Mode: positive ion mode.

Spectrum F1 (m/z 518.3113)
[518.3111, 999] C29H44NO7+ (precursor)|[500.3005, 680] C29H42NO6+|[97.0648, 417] C6H9O+|[80.0496, 390] C5H6N+|[140.0705, 320] C7H10NO2+|[82.0652, 261] C5H8N+|[440.2794, 250] C27H38NO4+|[422.2689, 104] C27H36NO3+|[194.1174, 96] C11H16NO2+|[254.1385, 87] C13H20NO4+
Annotation?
Ion formula C29H44NO7+; adduct and structure open. Eluted at 9.4 min.

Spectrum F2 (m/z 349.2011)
[151.1117, 999] C10H15O+|[123.1168, 404] C9H15+|[349.1999, 310] C20H29O5+ (precursor)|[331.1914, 270] C20H27O4+|[81.0700, 215] C6H9+|[151.0754, 202] C9H11O2+|[109.1012, 197] C8H13+|[137.0961, 180] C9H13O+|[107.0855, 166] C8H11+|[95.0855, 160] C7H11+
Identity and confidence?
Ion formula C20H29O5+; adduct and structure open. Eluted at 9.6 min.

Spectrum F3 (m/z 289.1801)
[271.1692, 999] C18H23O2+|[271.0966, 481]|[289.1799, 334] C18H25O3+ (precursor)|[109.0648, 113] C7H9O+|[185.1324, 111] C14H17+|[95.0855, 109] C7H11+|[145.1011, 107] C11H13+|[159.1169, 106] C12H15+|[119.0855, 100] C9H11+|[107.0854, 98] C8H11+
Annotation?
Ion formula C18H25O3+; adduct and structure open. Eluted at 9.8 min.

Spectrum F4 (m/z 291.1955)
[291.1953, 999] C18H27O3+ (precursor)|[233.1536, 687] C15H21O2+|[109.1012, 386] C8H13+|[215.1431, 336] C15H19O+|[273.1847, 307] C18H25O2+|[107.0855, 303] C8H11+|[83.0856, 299] C6H11+|[191.1429, 283] C13H19O+|[119.0855, 278] C9H11+|[95.0855, 267] C7H11+
What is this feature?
Ion formula C18H27O3+; adduct and structure open. Eluted at 9.5 min.

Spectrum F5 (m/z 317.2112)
[317.2112, 999] C20H29O3+ (precursor)|[107.0855, 532] C8H11+|[299.2007, 398] C20H27O2+|[109.1011, 321] C8H13+|[135.0803, 261] C9H11O+|[119.0855, 251] C9H11+|[161.0960, 224] C11H13O+|[257.1901, 222] C18H25O+|[187.1116, 210] C13H15O+|[133.1010, 205]
Identity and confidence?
Ion C20H29O3+, likely [M+H]+ of C20H28O3; structure open. Eluted at 9.6 min.

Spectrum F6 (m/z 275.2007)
[275.2004, 999] C18H27O2+ (precursor)|[109.1011, 727] C8H13+|[95.0854, 663] C7H11+|[119.0854, 613] C9H11+|[159.1167, 604] C12H15+|[257.1898, 567] C18H25O+|[145.1010, 541] C11H13+|[157.1011, 532] C12H13+|[199.1479, 529] C15H19+|[105.0698, 509] C8H9+
What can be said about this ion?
Ion formula C18H27O2+; adduct and structure open. Eluted at 9.5 min.

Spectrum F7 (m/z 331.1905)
[331.1902, 999] C20H27O4+ (precursor)|[233.1535, 827] C15H21O2+|[313.1794, 356] C20H25O3+|[271.1690, 345] C18H23O2+|[191.1429, 340] C13H19O+|[234.1614, 297] C15H22O2+•|[107.0855, 252] C8H11+|[95.0855, 242] C7H11+|[109.1012, 241] C8H13+|[119.0855, 227] C9H11+
What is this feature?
Ion formula C20H27O4+; adduct and structure open. Eluted at 9.6 min.

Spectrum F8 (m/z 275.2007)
[257.1899, 999] C18H25O+|[275.2004, 764] C18H27O2+ (precursor)|[187.1116, 423] C13H15O+|[85.0649, 393] C5H9O+|[199.1480, 384] C15H19+|[163.1117, 335] C11H15O+|[201.1272, 324] C14H17O+|[217.1587, 317] C15H21O+|[119.0855, 228] C9H11+|[95.0855, 198] C7H11+
Identity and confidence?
Ion formula C18H27O2+; adduct and structure open. Eluted at 9.6 min.

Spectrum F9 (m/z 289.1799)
[149.0597, 999] C9H9O2+|[289.1797, 550] C18H25O3+ (precursor)|[271.1690, 296] C18H23O2+|[189.1272, 147] C13H17O+|[229.1586, 114] C16H21O+|[149.0959, 110] C10H13O+|[109.0647, 104] C7H9O+|[191.1064, 97] C12H15O2+|[121.1011, 91]|[187.1117, 86] C13H15O+
What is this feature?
Ion formula C18H25O3+; adduct and structure open. Eluted at 9.4 min.

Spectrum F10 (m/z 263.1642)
[137.0960, 999] C9H13O+|[263.1643, 765] C16H23O3+ (precursor)|[231.1379, 581] C15H19O2+|[203.1430, 449] C14H19O+|[185.1324, 420] C14H17+|[109.1011, 407] C8H13+|[107.0855, 325] C8H11+|[121.1011, 316]|[171.1167, 287] C13H15+|[245.1537, 278] C16H21O2+
What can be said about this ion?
Ion formula C16H23O3+; adduct and structure open. Eluted at 9.7 min.

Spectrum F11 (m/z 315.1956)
[297.1848, 999] C20H25O2+|[95.0855, 993] C7H11+|[315.1949, 903] C20H27O3+ (precursor)|[175.1117, 833] C12H15O+|[201.1272, 535] C14H17O+|[177.1273, 524] C12H17O+|[189.1273, 505] C13H17O+|[135.0804, 488] C9H11O+|[123.0804, 484] C8H11O+|[279.1742, 466] C20H23O+
Annotation?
Ion formula C20H27O3+; adduct and structure open. Eluted at 9.6 min.

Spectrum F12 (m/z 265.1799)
[247.1691, 999] C16H23O2+|[145.1010, 315] C11H13+|[265.1797, 306] C16H25O3+ (precursor)|[159.1167, 292] C12H15+|[201.1635, 260] C15H21+|[191.1064, 191] C12H15O2+|[219.1381, 183] C14H19O2+|[95.0854, 157] C7H11+|[107.0855, 147] C8H11+|[109.1011, 145] C8H13+
What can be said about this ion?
Ion C16H25O3+, likely [M+H]+ of C16H24O3; structure open. Eluted at 9.5 min.

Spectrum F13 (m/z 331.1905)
[331.1897, 999] C20H27O4+ (precursor)|[313.1797, 651] C20H25O3+|[121.1011, 339]|[107.0854, 322] C8H11+|[289.1798, 284] C18H25O3+|[105.0334, 270] C7H5O+|[119.0854, 262] C9H11+|[151.0754, 261] C9H11O2+|[109.1012, 242] C8H13+|[193.0856, 242] C11H13O3+
What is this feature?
Ion formula C20H27O4+; adduct and structure open. Eluted at 9.5 min.

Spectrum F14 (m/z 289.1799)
[231.1378, 999] C15H19O2+|[175.0752, 947] C11H11O2+|[137.0959, 270] C9H13O+|[289.1796, 211] C18H25O3+ (precursor)|[205.1221, 116] C13H17O2+|[83.0492, 31]|[149.0960, 30]|[179.1065, 28]|[205.0864, 28]|[151.0752, 26]
Best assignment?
Ion formula C18H25O3+; adduct and structure open. Eluted at 9.5 min.

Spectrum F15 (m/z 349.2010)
[349.1991, 999] C20H29O5+ (precursor)|[109.0648, 823] C7H9O+|[107.0855, 750] C8H11+|[331.1899, 730] C20H27O4+|[109.1012, 713] C8H13+|[95.0855, 713] C7H11+|[303.1730, 699]|[99.0440, 652] C5H7O2+|[121.1012, 588]|[243.1745, 581] C17H23O+
What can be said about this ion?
Ion formula C20H29O5+; adduct and structure open. Eluted at 9.4 min.

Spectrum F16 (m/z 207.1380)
[149.0960, 999] C10H13O+|[107.0854, 560] C8H11+|[85.0648, 513] C5H9O+|[147.1167, 197] C11H15+|[95.0491, 181] C6H7O+|[207.1378, 166] C13H19O2+ (precursor)|[131.0854, 131] C10H11+|[121.1010, 124]|[189.1272, 109] C13H17O+|[111.0803, 81] C7H11O+
Best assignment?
Ion formula C13H19O2+; adduct and structure open. Eluted at 9.5 min.

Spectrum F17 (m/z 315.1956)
[315.1946, 999] C20H27O3+ (precursor)|[297.1845, 891] C20H25O2+|[283.1439, 305]|[269.1895, 270] C19H25O+|[95.0855, 261] C7H11+|[175.1116, 226] C12H15O+|[107.0855, 209] C8H11+|[189.1272, 192] C13H17O+|[201.1272, 188] C14H17O+|[119.0855, 182] C9H11+
Identity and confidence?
Ion formula C20H27O3+; adduct and structure open. Eluted at 9.5 min.
Chance of each structure: 4-Oxoretinoic acid, CC(C=CC1=C(C)C(=O)CCC1(C)C)=CC=CC(C)=CC(=O)O as [M+H]+: 0.30; CC1CC(O)C2(C)C(C(=O)O)=CCCC2C1(C)CCc1ccoc1 as [M+H-H2O]+: 0.05; not listed: 0.65

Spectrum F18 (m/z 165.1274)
[165.1273, 999] C11H17O+ (precursor)|[107.0854, 552] C8H11+|[95.0491, 402] C6H7O+|[147.1167, 298] C11H15+|[95.0854, 211] C7H11+|[105.0698, 149] C8H9+|[109.0647, 141] C7H9O+|[121.1010, 95]|[123.1167, 93] C9H15+|[119.0854, 85] C9H11+
Best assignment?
Ion formula C11H17O+; adduct and structure open. Eluted at 9.6 min.

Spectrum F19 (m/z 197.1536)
[141.0908, 999] C8H13O2+|[123.0803, 818] C8H11O+|[95.0855, 801] C7H11+|[137.1324, 608] C10H17+|[155.1429, 565] C10H19O+|[83.0856, 236] C6H11+|[197.1532, 222] C12H21O2+ (precursor)|[81.0700, 184] C6H9+|[99.0804, 137] C6H11O+|[151.1480, 85] C11H19+
Annotation?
Ion formula C12H21O2+; adduct and structure open. Eluted at 9.6 min.

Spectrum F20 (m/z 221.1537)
[221.1534, 999] C14H21O2+ (precursor)|[161.1323, 399] C12H17+|[133.1010, 130]|[151.0752, 90] C9H11O2+|[119.0854, 58] C9H11+|[179.1428, 49] C12H19O+|[203.1428, 30] C14H19O+|[175.1479, 29] C13H19+|[165.0908, 26] C10H13O2+|[105.0698, 26] C8H9+
Which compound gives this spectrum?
Ion formula C14H21O2+; adduct and structure open. Eluted at 9.6 min.

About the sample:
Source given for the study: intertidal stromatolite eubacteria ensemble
Mass spectrometer: Q Exactive
Setting: stromatolite barrage pool
Material: pool water (dissolved organic matter)
Site: S8
Method: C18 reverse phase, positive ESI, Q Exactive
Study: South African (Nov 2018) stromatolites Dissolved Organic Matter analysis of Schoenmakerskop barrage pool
